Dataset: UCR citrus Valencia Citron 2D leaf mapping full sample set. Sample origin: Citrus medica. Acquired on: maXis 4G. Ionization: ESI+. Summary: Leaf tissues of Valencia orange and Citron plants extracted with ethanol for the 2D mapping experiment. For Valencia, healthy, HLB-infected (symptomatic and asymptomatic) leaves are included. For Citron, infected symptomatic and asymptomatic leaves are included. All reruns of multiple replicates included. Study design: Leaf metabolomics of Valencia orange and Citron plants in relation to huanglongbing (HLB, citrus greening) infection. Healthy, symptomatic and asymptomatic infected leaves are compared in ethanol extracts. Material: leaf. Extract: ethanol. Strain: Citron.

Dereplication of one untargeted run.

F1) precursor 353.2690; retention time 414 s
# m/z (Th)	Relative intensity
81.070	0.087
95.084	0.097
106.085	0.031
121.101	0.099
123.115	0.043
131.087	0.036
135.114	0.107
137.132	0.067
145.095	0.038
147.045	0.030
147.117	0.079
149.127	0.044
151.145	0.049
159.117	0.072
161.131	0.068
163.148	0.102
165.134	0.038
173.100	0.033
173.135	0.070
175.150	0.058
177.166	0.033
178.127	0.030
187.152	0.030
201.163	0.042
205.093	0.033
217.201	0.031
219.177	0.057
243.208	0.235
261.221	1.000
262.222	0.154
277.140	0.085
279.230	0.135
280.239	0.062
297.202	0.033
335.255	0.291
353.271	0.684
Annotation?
[M+H]+ of C21H36O4. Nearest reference: MG 18:3; the fit is partial. (monoacylglycerol).
Peak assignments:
353.271 C21H37O4+ precursor
335.255 C21H35O3+ (H2O lost)
279.230 C18H31O2+ (C3H6O2 lost)
261.221 C18H29O+ (C3H8O3 lost)
243.208 C18H27+
163.148 C12H19+
161.131 C12H17+
159.117 C12H15+
147.117 C11H15+
137.132 C10H17+
123.115 C9H15+
121.101 C9H13+

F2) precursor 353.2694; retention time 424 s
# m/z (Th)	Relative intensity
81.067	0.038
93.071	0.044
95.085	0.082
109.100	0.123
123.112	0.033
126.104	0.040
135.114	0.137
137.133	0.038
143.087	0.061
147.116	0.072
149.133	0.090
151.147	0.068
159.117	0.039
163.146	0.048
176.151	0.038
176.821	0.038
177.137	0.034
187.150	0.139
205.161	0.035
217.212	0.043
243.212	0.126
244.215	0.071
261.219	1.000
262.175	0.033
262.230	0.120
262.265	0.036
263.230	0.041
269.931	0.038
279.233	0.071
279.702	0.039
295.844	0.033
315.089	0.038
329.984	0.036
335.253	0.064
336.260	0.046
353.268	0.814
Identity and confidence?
The ion is C21H37O4+.
Peak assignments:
353.268 C21H37O4+ precursor
279.233 C18H31O2+ (C3H6O2 lost)
261.219 C18H29O+ (C3H8O3 lost)
243.212 C18H27+
163.146 C12H19+
151.147 C11H19+
149.133 C11H17+
147.116 C11H15+
109.100 C8H13+
95.085 C7H11+
93.071 C7H9+

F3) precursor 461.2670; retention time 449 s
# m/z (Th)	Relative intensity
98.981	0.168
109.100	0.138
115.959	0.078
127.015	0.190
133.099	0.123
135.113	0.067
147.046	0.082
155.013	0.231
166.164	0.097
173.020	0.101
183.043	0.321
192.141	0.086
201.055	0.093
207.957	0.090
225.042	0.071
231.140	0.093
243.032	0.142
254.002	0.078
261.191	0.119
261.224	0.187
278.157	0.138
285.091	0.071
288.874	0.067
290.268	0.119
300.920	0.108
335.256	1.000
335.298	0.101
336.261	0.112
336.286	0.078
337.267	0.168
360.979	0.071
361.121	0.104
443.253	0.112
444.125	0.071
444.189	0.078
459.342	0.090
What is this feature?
The ion is C23H42O7P+. Likely class: Glycerophospholipids.
Peak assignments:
443.253 C23H40O6P+ (H2O lost)
335.256 C21H35O3+
201.055 C12H9O3+
173.020 C3H10O6P+
127.015 C2H8O4P+
109.100 C8H13+
Candidates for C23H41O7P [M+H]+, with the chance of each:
0.38 CCC=CCC=CCC=CCCCCCCCC(=O)OCC(O)COP(=O)(O)OCC
0.21 CCCCCC=CCC=CCC=CCCCCC(=O)OCC(O)COP(=O)(O)OCC
0.41 other

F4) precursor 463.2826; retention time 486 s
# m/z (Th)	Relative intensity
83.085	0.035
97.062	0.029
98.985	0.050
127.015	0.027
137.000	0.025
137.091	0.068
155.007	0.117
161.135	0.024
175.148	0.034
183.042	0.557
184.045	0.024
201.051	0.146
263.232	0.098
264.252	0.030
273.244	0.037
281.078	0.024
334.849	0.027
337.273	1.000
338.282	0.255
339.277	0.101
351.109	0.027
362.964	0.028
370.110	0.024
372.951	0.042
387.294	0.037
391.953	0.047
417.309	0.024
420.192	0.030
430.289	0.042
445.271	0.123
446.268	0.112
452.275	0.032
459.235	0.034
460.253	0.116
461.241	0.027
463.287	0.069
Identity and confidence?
Likely formula C23H43O7P ([M+H]+, ion C23H44O7P+). Likely class: Glycerophospholipids.
Peak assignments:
445.271 C23H42O6P+ (H2O lost)
337.273 C21H37O3+
201.051 C5H14O6P+
183.042 C5H12O5P+
Candidates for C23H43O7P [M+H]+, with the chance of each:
0.50 CCCCCC=CCC=CCCCCCCCC(=O)OCC(O)COP(=O)(O)OCC
0.04 CCCCCC=CCC=CCCCCCCCC(=O)OCC(O)COP(=O)(OC)OC (in silico)
0.03 CCCCCC=CCC=CCCCCCCCC(=O)OC(CO)COP(=O)(O)OCC (in silico)
0.43 other

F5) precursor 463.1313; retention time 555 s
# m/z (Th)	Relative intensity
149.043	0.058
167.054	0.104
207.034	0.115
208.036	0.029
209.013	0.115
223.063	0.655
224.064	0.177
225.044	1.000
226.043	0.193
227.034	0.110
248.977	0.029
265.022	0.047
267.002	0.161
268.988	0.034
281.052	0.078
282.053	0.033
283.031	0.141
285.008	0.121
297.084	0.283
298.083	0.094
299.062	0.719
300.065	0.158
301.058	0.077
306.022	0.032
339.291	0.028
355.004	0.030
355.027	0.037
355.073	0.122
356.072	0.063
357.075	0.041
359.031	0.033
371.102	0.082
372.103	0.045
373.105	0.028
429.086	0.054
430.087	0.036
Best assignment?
The ion is C23H22F3N2O3S+.
Peak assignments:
429.086 C22H16F3N2O2S+ (CH6O lost)
298.083 C18H11F3N+
167.054 C6H12FO2S+
149.043 C6H10FOS+

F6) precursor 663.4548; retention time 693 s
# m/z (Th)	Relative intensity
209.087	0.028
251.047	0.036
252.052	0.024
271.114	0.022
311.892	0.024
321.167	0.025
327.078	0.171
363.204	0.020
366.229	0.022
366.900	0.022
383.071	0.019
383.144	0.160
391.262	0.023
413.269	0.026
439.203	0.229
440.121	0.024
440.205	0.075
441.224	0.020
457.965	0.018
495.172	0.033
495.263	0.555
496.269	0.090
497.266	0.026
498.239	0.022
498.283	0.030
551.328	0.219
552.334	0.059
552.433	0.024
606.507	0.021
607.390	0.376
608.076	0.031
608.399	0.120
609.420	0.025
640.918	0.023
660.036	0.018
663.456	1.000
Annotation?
C42H63O4P, [M+H]+: Tris(2,4-di-tert-butylphenyl)phosphate or an isomer (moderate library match). CC(C)(C)c1ccc(OP(=O)(Oc2ccc(C(C)(C)C)cc2C(C)(C)C)Oc2ccc(C(C)(C)C)cc2C(C)(C)C)c(C(C)(C)C)c1. Compound class: Organic phosphoric acids and derivatives.
Peak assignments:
663.456 C42H64O4P+ precursor
607.390 C38H56O4P+ (C4H8 lost)
551.328 C34H48O4P+
495.263 C30H40O4P+
439.203 C26H32O4P+
